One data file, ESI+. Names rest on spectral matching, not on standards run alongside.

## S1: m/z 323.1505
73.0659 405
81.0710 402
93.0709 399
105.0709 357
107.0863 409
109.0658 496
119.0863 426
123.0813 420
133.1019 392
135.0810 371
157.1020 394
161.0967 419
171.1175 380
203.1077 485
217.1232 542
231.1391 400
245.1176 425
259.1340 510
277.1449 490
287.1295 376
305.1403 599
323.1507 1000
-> C17H23O6+; most likely C17H22O6 as [M+H]+. No structure assigned. Retention 6.8 min.

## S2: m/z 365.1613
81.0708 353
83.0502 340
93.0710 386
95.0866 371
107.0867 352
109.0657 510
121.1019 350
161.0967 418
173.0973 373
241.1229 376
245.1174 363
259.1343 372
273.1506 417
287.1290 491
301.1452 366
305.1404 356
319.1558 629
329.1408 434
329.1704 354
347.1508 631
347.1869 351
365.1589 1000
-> Not annotated. Retention 6.8 min.

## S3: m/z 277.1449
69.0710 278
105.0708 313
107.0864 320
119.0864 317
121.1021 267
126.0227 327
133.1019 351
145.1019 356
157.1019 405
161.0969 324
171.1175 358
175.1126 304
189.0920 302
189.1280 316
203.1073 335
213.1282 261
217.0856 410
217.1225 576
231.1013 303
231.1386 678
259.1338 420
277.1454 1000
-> The ion is C16H21O4+. Retention 6.8 min.

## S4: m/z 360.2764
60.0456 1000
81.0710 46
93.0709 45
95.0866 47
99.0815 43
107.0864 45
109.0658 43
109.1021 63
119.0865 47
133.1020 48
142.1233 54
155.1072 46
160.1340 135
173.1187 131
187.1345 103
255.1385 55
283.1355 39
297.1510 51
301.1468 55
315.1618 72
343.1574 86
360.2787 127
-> C19H38NO5+; most likely C19H37NO5 as [M+H]+. No structure assigned. Retention 6.8 min.

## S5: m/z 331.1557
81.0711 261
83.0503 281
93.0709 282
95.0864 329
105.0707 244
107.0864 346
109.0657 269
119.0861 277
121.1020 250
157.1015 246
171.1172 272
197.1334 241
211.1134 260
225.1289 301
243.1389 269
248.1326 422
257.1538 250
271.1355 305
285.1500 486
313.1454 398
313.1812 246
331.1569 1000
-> The ion is C19H23O5+. Retention 6.8 min.

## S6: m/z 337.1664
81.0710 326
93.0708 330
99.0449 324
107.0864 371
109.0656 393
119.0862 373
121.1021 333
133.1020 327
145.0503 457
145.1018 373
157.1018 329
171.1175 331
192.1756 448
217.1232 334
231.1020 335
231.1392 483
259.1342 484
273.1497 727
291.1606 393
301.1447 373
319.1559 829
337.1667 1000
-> C18H25O6+; most likely C18H24O6 as [M+H]+. No structure assigned. Retention 6.8 min.

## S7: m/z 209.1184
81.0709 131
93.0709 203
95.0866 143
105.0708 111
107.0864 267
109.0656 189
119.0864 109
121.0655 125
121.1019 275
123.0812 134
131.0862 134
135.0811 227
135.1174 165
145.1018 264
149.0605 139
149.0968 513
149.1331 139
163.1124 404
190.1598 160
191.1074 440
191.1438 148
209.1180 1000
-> The ion is C12H17O3+. Retention 6.8 min.

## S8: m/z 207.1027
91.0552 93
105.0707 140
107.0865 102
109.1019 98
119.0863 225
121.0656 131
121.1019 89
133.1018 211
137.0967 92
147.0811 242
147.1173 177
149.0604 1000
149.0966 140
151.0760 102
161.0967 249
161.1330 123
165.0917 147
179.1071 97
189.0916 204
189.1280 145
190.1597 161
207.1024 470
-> The ion is C12H15O3+. Retention 6.8 min.

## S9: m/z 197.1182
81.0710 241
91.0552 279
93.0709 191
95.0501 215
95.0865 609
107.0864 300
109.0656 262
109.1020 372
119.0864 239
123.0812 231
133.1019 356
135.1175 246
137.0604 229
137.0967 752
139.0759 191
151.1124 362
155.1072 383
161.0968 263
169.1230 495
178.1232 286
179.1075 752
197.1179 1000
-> The ion is C11H17O3+. Retention 6.8 min.

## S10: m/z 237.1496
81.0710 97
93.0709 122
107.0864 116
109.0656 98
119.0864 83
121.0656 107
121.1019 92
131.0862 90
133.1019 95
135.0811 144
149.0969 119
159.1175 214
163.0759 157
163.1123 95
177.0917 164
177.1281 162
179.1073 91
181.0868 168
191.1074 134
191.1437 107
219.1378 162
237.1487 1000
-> C14H21O3+; most likely C14H20O3 as [M+H]+. No structure assigned. Retention 6.8 min.

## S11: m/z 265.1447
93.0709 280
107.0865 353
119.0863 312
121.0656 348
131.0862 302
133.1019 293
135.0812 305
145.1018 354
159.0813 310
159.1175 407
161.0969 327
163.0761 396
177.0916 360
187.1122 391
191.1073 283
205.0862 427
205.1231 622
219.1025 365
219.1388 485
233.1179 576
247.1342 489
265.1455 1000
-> The ion is C15H21O4+. Retention 6.9 min.

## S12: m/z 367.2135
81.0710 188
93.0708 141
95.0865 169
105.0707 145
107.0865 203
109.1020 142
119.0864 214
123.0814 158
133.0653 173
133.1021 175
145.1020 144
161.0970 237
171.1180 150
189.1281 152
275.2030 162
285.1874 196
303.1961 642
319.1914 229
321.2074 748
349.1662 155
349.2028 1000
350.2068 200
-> The ion is C20H31O6+. Retention 6.9 min.

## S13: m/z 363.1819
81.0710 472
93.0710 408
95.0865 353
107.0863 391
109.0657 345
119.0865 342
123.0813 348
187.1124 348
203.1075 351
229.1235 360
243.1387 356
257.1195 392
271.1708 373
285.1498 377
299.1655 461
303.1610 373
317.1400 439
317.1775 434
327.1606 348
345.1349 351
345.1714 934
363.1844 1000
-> C20H27O6+; most likely C20H26O6 as [M+H]+. No structure assigned. Retention 6.9 min.

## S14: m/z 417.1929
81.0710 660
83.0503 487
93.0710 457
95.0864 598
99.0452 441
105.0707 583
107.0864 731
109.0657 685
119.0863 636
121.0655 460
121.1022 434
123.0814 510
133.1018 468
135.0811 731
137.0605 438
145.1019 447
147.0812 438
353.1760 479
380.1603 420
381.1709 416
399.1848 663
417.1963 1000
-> Unknown. Retention 6.9 min.

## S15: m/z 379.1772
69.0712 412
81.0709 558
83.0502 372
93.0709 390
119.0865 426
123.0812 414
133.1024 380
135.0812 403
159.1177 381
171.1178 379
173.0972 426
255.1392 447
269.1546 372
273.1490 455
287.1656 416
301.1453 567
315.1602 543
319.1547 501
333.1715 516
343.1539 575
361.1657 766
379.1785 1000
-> C20H27O7+; most likely C20H26O7 as [M+H]+. No structure assigned. Retention 6.9 min.
Candidates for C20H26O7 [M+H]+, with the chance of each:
  CC1COC2C1C13OC4OC(=O)CC45C(C(C)(C)C)CC(OC1=O)C35C2O (0.08)
  CC1COC2CC34C5CC(C(C)(C)C)C36CC(=O)OC6OC4(C(=O)O5)C12O (0.04)
  not listed (0.88)

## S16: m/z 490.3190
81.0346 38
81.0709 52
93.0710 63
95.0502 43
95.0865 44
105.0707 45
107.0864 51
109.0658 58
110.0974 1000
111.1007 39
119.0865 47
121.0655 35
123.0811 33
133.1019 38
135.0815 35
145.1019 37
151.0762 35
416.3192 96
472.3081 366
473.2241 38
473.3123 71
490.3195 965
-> The ion is C28H44NO6+. Retention 7.0 min.

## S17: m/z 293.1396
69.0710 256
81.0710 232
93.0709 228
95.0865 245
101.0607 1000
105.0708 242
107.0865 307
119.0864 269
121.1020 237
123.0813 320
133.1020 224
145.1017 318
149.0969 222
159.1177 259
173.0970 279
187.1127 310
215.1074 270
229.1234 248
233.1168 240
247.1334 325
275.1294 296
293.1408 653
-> The ion is C16H21O5+. Retention 7.0 min.

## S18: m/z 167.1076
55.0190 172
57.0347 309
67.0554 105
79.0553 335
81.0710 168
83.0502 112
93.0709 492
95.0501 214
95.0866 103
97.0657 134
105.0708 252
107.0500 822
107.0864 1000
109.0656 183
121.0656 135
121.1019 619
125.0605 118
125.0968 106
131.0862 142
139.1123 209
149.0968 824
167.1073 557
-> The ion is C10H15O2+. Retention 7.0 min.

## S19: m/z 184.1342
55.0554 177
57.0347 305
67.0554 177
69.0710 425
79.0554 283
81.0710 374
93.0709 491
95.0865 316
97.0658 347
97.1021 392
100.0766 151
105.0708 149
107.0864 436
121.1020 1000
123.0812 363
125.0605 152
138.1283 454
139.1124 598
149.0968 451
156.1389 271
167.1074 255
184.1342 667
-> The ion is C10H18NO2+. Retention 7.0 min.

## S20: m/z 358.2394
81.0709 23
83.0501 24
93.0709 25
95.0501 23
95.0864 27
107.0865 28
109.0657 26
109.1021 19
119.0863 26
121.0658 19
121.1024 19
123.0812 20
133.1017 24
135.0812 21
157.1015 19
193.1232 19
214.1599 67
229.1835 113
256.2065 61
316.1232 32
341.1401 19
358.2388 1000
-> The ion is C22H32NO3+. Retention 7.0 min.

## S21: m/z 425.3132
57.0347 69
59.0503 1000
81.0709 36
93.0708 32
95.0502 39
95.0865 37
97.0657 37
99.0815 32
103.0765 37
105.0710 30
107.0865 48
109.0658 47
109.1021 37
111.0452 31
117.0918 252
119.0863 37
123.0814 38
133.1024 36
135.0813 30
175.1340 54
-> Formula C21H44O8, ion [M+H]+. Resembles PPG (7) (CC(O)COC(C)COC(C)COC(C)COC(C)COC(C)COC(C)CO) but not peak for peak; possibly an isomer. Belongs to Organooxygen compounds. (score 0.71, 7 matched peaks). Retention 7.0 min.

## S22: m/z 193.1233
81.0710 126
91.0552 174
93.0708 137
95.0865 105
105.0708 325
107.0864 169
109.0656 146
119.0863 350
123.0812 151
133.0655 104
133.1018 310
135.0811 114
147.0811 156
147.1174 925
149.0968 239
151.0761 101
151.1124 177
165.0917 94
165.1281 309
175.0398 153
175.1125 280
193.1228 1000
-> The ion is C12H17O2+. Retention 7.0 min.

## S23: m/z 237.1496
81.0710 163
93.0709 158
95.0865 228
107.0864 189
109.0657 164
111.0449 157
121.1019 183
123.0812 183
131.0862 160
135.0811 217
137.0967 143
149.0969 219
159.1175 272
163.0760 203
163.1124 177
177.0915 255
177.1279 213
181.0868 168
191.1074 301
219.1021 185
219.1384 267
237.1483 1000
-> No annotation. Retention 7.1 min.

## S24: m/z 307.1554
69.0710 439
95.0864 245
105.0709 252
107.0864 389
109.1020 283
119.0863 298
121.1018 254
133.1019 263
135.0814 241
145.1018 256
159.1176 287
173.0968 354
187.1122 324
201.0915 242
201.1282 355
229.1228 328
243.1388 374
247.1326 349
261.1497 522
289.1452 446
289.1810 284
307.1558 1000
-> The ion is C17H23O5+. Retention 7.1 min.
Candidates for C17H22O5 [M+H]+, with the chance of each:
  Tenulin, CC1CC2OC(=O)C3(C)C2C(OC3(C)O)C2(C)C(=O)C=CC12 (0.28)
  not listed (0.72)

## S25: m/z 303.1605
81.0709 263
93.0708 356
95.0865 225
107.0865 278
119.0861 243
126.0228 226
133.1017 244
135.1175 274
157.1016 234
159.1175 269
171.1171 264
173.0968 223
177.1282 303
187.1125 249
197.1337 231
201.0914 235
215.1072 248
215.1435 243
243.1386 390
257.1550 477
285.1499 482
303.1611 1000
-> The ion is C18H23O4+. Retention 7.1 min.

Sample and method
Listed for the study as a whole: Synechococcus, environmental samples
Instrument: Q Exactive
Method: Pos mode, MS2
Title: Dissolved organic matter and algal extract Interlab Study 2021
